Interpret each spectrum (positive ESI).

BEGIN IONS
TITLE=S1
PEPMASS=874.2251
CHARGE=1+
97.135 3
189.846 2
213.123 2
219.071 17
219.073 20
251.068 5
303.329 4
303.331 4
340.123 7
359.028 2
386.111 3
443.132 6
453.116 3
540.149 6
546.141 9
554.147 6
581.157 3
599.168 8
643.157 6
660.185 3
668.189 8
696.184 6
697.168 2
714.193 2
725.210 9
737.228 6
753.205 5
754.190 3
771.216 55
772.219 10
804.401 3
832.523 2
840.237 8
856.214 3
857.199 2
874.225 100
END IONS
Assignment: Not annotated. RT = 5.7 min

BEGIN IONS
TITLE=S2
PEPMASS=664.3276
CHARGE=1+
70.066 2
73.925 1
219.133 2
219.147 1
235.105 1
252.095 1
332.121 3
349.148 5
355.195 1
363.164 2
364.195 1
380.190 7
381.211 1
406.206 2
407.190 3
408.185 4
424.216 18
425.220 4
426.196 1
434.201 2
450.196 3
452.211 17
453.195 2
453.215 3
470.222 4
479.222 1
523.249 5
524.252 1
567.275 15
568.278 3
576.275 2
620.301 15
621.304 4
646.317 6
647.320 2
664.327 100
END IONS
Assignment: C28H47N7NaO10+; most likely C28H47N7O10 as [M+Na]+. No structure assigned. RT = 5.8 min.
Peaks: 664.327 = precursor; 646.317 = C28H45N7NaO9+ (loss of H2O); 620.301 = C26H43N7NaO9+ (loss of C2H4O); 576.275 = C24H39N7NaO8+ (loss of C4H8O2); 567.275 = C23H40N6NaO9+ (loss of C5H7NO); 523.249 = C21H36N6NaO8+; 479.222 = C19H32N6NaO7+; 332.121 = C14H19N3NaO5+; 252.095 = C9H15N3NaO4+; 235.105 = C10H16N2NaO3+; 219.147 = C11H20N2NaO+; 219.133 = C8H16N6Na+; 70.066 = C4H8N+

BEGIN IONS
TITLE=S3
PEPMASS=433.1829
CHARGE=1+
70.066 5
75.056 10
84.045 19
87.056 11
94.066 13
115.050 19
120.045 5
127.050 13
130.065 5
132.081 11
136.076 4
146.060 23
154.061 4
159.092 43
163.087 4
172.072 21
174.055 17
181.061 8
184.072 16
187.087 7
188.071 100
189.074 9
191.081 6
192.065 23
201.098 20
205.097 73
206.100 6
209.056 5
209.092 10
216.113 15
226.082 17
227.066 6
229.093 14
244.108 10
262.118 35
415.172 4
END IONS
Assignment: C19H25N6O6+; most likely C19H24N6O6 as [M+H]+. No structure assigned. RT = 7.1 min.
Peaks: 262.118 = C13H16N3O3+; 244.108 = C13H14N3O2+; 229.093 = C8H13N4O4+; 227.066 = C9H11N2O5+; 226.082 = C9H12N3O4+; 216.113 = C12H14N3O+; 209.092 = C10H13N2O3+; 209.056 = C9H9N2O4+; 205.097 = C11H13N2O2+; 201.098 = C7H13N4O3+; 192.065 = C10H10NO3+; 191.081 = C10H11N2O2+; 188.071 = C11H10NO2+; 187.087 = C11H11N2O+; 184.072 = C7H10N3O3+; 181.061 = C8H9N2O3+; 174.055 = C10H8NO2+; 172.072 = C6H10N3O3+; 159.092 = C10H11N2+; 154.061 = C6H8N3O2+; 146.060 = C9H8NO+; 132.081 = C9H10N+; 130.065 = C9H8N+; 127.050 = C5H7N2O2+; 120.045 = C7H6NO+; 115.050 = C4H7N2O2+; 94.066 = C6H8N+; 87.056 = C3H7N2O+; 84.045 = C4H6NO+; 75.056 = C2H7N2O+; 70.066 = C4H8N+

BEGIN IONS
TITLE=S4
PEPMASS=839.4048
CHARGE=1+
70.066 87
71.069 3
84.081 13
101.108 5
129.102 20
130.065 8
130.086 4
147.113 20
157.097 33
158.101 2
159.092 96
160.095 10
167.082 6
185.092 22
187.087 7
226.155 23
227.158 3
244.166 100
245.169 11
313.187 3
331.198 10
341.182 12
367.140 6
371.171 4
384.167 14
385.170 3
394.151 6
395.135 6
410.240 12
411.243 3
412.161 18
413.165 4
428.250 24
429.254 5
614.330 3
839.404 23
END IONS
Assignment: The ion is C39H55N10O11+. Likely class: Peptidomimetics. RT = 9.5 min.
Peaks: 839.404 = precursor; 331.198 = C14H27N4O5+; 244.166 = C11H22N3O3+; 226.155 = C11H20N3O2+; 187.087 = C11H11N2O+; 185.092 = C8H13N2O3+; 167.082 = C8H11N2O2+; 159.092 = C10H11N2+; 157.097 = C7H13N2O2+; 147.113 = C6H15N2O2+; 130.086 = C6H12NO2+; 130.065 = C9H8N+; 101.108 = C5H13N2+; 84.081 = C5H10N+; 70.066 = C4H8N+

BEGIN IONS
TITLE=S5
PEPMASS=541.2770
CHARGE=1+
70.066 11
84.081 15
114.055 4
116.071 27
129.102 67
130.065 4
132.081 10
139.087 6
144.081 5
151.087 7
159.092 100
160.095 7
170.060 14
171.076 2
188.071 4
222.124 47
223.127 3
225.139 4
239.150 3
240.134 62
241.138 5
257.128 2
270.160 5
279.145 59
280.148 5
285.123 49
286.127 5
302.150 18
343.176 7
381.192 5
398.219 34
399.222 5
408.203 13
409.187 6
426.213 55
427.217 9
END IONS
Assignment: C27H37N6O6+; most likely C27H36N6O6 as [M+H]+. No structure assigned. RT = 10.9 min.
Peaks: 426.213 = C22H28N5O4+; 409.187 = C22H25N4O4+; 408.203 = C22H26N5O3+; 398.219 = C21H28N5O3+; 381.192 = C21H25N4O3+; 343.176 = C18H23N4O3+; 302.150 = C16H20N3O3+; 285.123 = C16H17N2O3+; 279.145 = C13H19N4O3+; 270.160 = C16H20N3O+; 240.134 = C11H18N3O3+; 222.124 = C11H16N3O2+; 170.060 = C11H8NO+; 159.092 = C10H11N2+; 151.087 = C8H11N2O+; 144.081 = C10H10N+; 139.087 = C7H11N2O+; 132.081 = C9H10N+; 130.065 = C9H8N+; 116.071 = C5H10NO2+; 114.055 = C5H8NO2+; 84.081 = C5H10N+; 70.066 = C4H8N+

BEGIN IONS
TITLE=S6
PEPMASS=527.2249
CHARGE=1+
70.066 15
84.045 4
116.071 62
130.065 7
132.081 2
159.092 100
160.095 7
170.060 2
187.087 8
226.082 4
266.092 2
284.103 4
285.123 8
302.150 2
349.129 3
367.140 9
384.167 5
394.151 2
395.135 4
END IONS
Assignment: C25H31N6O7+; most likely C25H30N6O7 as [M+H]+. No structure assigned. RT = 12.0 min.
Chance of each structure for C25H30N6O7 [M+H]+: 0.21 NC(=O)CC(NC(=O)C1CCC(=O)N1)C(=O)NC(Cc1c[nH]c2ccccc12)C(=O)N1CCCC1C(=O)O (in silico); 0.79 other
Peaks: 384.167 = C19H22N5O4+; 367.140 = C19H19N4O4+; 285.123 = C16H17N2O3+; 284.103 = C15H14N3O3+; 187.087 = C11H11N2O+; 159.092 = C10H11N2+; 130.065 = C9H8N+; 116.071 = C5H10NO2+; 70.066 = C4H8N+

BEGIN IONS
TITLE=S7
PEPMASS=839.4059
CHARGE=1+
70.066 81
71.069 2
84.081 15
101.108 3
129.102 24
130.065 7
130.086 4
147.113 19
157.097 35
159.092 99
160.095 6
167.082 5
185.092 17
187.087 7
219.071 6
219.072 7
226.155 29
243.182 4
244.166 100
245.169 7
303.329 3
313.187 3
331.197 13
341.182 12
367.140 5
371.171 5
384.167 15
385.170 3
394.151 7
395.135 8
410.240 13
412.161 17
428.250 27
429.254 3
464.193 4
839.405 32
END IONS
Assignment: C39H55N10O11+; most likely C39H54N10O11 as [M+H]+. No structure assigned. Likely class: Peptidomimetics. RT = 9.2 min.
Chance of each structure for C39H54N10O11 [M+H]+: 0.17 NCCCCC(NC(=O)C1CCCN1C(=O)C(CO)NC(=O)C1CCCN1C(=O)C(Cc1c[nH]c2ccccc12)NC(=O)C(CC(N)=O)NC(=O)C1CCC(=O)N1)C(=O)O (in silico); 0.83 other
Peaks: 839.405 = precursor; 331.197 = C14H27N4O5+; 244.166 = C11H22N3O3+; 226.155 = C11H20N3O2+; 219.072 = C6H11N4O5+; 187.087 = C11H11N2O+; 185.092 = C8H13N2O3+; 167.082 = C8H11N2O2+; 159.092 = C10H11N2+; 157.097 = C7H13N2O2+; 147.113 = C6H15N2O2+; 130.086 = C6H12NO2+; 130.065 = C9H8N+; 84.081 = C5H10N+; 70.066 = C4H8N+

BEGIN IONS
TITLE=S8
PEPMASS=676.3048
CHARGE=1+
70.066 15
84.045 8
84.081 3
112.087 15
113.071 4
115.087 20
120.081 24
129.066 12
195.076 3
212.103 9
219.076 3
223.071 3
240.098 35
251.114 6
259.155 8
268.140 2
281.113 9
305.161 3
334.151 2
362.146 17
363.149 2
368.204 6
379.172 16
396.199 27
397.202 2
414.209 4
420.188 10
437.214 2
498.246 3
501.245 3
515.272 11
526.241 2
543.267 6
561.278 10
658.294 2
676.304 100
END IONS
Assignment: C29H42N9O10+; most likely C29H41N9O10 as [M+H]+. No structure assigned. RT = 5.7 min.
Chance of each structure for C29H41N9O10 [M+H]+: 0.16 N=C(N)NCCCC(NC(=O)C(CCC(N)=O)NC(=O)C1CCC(=O)N1)C(=O)NC(Cc1ccccc1)C(=O)NC(CC(=O)O)C(=O)O (in silico); 0.84 other
Peaks: 676.304 = precursor; 658.294 = C29H40N9O9+ (loss of H2O); 561.278 = C25H37N8O7+; 281.113 = C13H17N2O5+; 268.140 = C11H18N5O3+; 259.155 = C14H19N4O+; 251.114 = C11H15N4O3+; 240.098 = C10H14N3O4+; 223.071 = C10H11N2O4+; 219.076 = C11H11N2O3+; 212.103 = C9H14N3O3+; 195.076 = C9H11N2O3+; 129.066 = C5H9N2O2+; 120.081 = C8H10N+; 115.087 = C5H11N2O+; 113.071 = C5H9N2O+; 112.087 = C5H10N3+; 84.081 = C5H10N+; 84.045 = C4H6NO+; 70.066 = C4H8N+

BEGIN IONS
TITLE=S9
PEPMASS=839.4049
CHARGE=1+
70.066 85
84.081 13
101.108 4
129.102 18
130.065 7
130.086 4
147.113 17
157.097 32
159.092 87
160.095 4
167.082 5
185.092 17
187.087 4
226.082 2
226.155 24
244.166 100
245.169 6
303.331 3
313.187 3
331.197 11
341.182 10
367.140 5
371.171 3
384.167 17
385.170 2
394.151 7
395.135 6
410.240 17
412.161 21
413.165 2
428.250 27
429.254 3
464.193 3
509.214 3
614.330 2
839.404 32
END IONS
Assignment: C39H55N10O11+; most likely C39H54N10O11 as [M+H]+. No structure assigned. RT = 9.8 min.
Chance of each structure for C39H54N10O11 [M+H]+: 0.17 NCCCCC(NC(=O)C1CCCN1C(=O)C(CO)NC(=O)C1CCCN1C(=O)C(Cc1c[nH]c2ccccc12)NC(=O)C(CC(N)=O)NC(=O)C1CCC(=O)N1)C(=O)O (in silico); 0.83 other
Peaks: 839.404 = precursor; 331.197 = C14H27N4O5+; 244.166 = C11H22N3O3+; 226.155 = C11H20N3O2+; 187.087 = C11H11N2O+; 185.092 = C8H13N2O3+; 167.082 = C8H11N2O2+; 159.092 = C10H11N2+; 157.097 = C7H13N2O2+; 147.113 = C6H15N2O2+; 130.065 = C9H8N+; 101.108 = C5H13N2+; 84.081 = C5H10N+; 70.066 = C4H8N+

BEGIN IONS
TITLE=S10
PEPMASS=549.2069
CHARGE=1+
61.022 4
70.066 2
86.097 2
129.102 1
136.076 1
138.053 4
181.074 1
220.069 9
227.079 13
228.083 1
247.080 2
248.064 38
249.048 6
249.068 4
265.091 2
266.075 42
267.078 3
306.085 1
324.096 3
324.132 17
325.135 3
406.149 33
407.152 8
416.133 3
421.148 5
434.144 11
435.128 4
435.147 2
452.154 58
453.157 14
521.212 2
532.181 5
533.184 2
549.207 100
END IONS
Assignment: C25H30N6NaO7+; most likely C25H30N6O7 as [M+Na]+. No structure assigned. RT = 11.8 min.
Chance of each structure for C25H30N6O7 [M+Na]+: 0.16 NC(=O)CC(NC(=O)C1CCC(=O)N1)C(=O)NC(Cc1c[nH]c2ccccc12)C(=O)N1CCCC1C(=O)O (in silico); 0.84 other
Peaks: 549.207 = precursor; 532.181 = C25H27N5NaO7+ (loss of NH3); 452.154 = C20H23N5NaO6+ (loss of C5H7NO); 435.128 = C20H20N4NaO6+; 434.144 = C20H21N5NaO5+; 416.133 = C20H19N5NaO4+; 406.149 = C19H21N5NaO4+; 324.132 = C16H19N3NaO3+; 324.096 = C15H15N3NaO4+; 266.075 = C9H13N3NaO5+; 249.048 = C9H10N2NaO5+; 248.064 = C9H11N3NaO4+; 227.079 = C11H12N2NaO2+; 220.069 = C8H11N3NaO3+; 138.053 = C5H9NNaO2+

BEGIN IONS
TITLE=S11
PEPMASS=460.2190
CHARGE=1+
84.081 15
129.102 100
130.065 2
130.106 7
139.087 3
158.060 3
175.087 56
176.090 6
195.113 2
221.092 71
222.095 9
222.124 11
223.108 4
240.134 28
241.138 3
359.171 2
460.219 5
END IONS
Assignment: The ion is C22H30N5O6+. RT = 6.3 min.
Peaks: 460.219 = precursor; 240.134 = C11H18N3O3+; 223.108 = C11H15N2O3+; 222.124 = C11H16N3O2+; 221.092 = C11H13N2O3+; 175.087 = C10H11N2O+; 84.081 = C5H10N+

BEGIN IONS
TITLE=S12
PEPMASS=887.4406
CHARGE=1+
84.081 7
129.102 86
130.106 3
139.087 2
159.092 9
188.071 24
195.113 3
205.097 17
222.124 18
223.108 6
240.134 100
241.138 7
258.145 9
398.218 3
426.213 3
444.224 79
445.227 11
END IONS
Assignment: The ion is C44H59N10O10+. Likely class: Carboxylic acids and derivatives. RT = 8.6 min.
Peaks: 258.145 = C11H20N3O4+; 240.134 = C11H18N3O3+; 223.108 = C11H15N2O3+; 222.124 = C11H16N3O2+; 205.097 = C11H13N2O2+; 188.071 = C11H10NO2+; 159.092 = C10H11N2+; 84.081 = C5H10N+

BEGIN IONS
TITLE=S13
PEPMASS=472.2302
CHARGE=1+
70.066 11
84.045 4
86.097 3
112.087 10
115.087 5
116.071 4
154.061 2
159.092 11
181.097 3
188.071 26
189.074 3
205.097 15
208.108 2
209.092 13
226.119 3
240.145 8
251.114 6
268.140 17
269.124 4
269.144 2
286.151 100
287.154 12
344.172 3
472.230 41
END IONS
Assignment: C22H30N7O5+; most likely C22H29N7O5 as [M+H]+. No structure assigned. RT = 9.0 min.
Peaks: 472.230 = precursor; 286.151 = C11H20N5O4+; 268.140 = C11H18N5O3+; 251.114 = C11H15N4O3+; 240.145 = C10H18N5O2+; 209.092 = C10H13N2O3+; 205.097 = C11H13N2O2+; 188.071 = C11H10NO2+; 159.092 = C10H11N2+; 116.071 = C5H10NO2+; 115.087 = C5H11N2O+; 112.087 = C5H10N3+; 70.066 = C4H8N+

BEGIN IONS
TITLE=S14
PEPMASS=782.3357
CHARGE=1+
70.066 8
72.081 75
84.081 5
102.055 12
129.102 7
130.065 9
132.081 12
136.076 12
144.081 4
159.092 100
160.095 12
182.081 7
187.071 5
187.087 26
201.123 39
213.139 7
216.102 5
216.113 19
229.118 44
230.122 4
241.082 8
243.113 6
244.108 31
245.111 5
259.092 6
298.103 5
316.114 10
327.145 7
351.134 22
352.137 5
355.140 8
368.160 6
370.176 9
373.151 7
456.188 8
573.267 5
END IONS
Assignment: C37H48N7O12+; most likely C37H47N7O12 as [M+H]+. No structure assigned. RT = 11.8 min.
Peaks: 370.176 = C20H24N3O4+; 368.160 = C20H22N3O4+; 351.134 = C20H19N2O4+; 316.114 = C12H18N3O7+; 298.103 = C12H16N3O6+; 259.092 = C10H15N2O6+; 244.108 = C13H14N3O2+; 243.113 = C14H15N2O2+; 241.082 = C10H13N2O5+; 229.118 = C10H17N2O4+; 216.113 = C12H14N3O+; 216.102 = C13H14NO2+; 213.139 = C14H17N2+; 201.123 = C9H17N2O3+; 187.087 = C11H11N2O+; 187.071 = C7H11N2O4+; 182.081 = C9H12NO3+; 159.092 = C10H11N2+; 144.081 = C10H10N+; 136.076 = C8H10NO+; 132.081 = C9H10N+; 130.065 = C9H8N+; 102.055 = C4H8NO2+; 84.081 = C5H10N+; 72.081 = C4H10N+; 70.066 = C4H8N+

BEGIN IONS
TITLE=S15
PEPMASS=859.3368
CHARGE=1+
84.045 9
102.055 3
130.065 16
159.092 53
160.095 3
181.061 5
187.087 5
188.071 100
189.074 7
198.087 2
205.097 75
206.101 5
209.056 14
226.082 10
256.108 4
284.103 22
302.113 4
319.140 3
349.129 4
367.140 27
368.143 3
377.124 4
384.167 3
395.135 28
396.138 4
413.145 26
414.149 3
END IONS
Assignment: The ion is C40H47N10O12+. RT = 9.4 min.
Chance of each structure for C20H23N5O6 [2M+H]+: 0.30 NC(=O)CC(NC(=O)C1CCC(=O)N1)C(=O)NC(Cc1c[nH]c2ccccc12)C(=O)O; 0.70 other
Peaks: 302.113 = C15H16N3O4+; 284.103 = C15H14N3O3+; 226.082 = C9H12N3O4+; 209.056 = C9H9N2O4+; 205.097 = C11H13N2O2+; 188.071 = C11H10NO2+; 187.087 = C11H11N2O+; 181.061 = C8H9N2O3+; 159.092 = C10H11N2+; 130.065 = C9H8N+; 84.045 = C4H6NO+

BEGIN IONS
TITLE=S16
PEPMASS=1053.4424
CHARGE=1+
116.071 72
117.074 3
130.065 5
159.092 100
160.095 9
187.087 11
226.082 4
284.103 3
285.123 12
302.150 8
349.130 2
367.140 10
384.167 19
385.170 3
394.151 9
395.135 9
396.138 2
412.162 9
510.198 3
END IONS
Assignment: C50H61N12O14+; most likely C25H30N6O7 as [2M+H]+. No structure assigned. This ion alone may not settle the call. RT = 11.6 min.
Peaks: 302.150 = C16H20N3O3+; 285.123 = C16H17N2O3+; 187.087 = C11H11N2O+; 159.092 = C10H11N2+; 130.065 = C9H8N+; 116.071 = C5H10NO2+

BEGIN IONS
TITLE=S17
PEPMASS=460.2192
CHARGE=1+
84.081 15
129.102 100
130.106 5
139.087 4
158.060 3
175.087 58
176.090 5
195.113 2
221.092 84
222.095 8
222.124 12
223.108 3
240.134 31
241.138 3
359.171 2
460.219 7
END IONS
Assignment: The ion is C22H30N5O6+. RT = 5.6 min.
Peaks: 460.219 = precursor; 240.134 = C11H18N3O3+; 222.124 = C11H16N3O2+; 221.092 = C11H13N2O3+; 175.087 = C10H11N2O+; 84.081 = C5H10N+

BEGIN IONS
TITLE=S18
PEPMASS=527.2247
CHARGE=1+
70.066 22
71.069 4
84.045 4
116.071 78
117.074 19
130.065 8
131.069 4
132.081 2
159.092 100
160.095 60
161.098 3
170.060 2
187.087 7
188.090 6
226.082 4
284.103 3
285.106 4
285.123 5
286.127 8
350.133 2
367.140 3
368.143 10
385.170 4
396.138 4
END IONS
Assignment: C25H31N6O7+; most likely C25H30N6O7 as [M+H]+. No structure assigned. RT = 11.6 min.
Chance of each structure for C25H30N6O7 [M+H]+: 0.21 NC(=O)CC(NC(=O)C1CCC(=O)N1)C(=O)NC(Cc1c[nH]c2ccccc12)C(=O)N1CCCC1C(=O)O (in silico); 0.79 other
Peaks: 285.123 = C16H17N2O3+; 187.087 = C11H11N2O+; 159.092 = C10H11N2+; 130.065 = C9H8N+; 116.071 = C5H10NO2+; 84.045 = C4H6NO+; 70.066 = C4H8N+

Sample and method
Species: Vipera
Acquired on: Q Exactive HF
Study design: Top-down proteomics of venoms from twelve Turkish viper species. Each venom was analysed native and after reduction with TCEP to characterise venom proteoforms including disulfide-bonded ones.
Preparation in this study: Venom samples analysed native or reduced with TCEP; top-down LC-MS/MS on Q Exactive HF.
Run details: treatment: reduced with TCEP; material: venom
Data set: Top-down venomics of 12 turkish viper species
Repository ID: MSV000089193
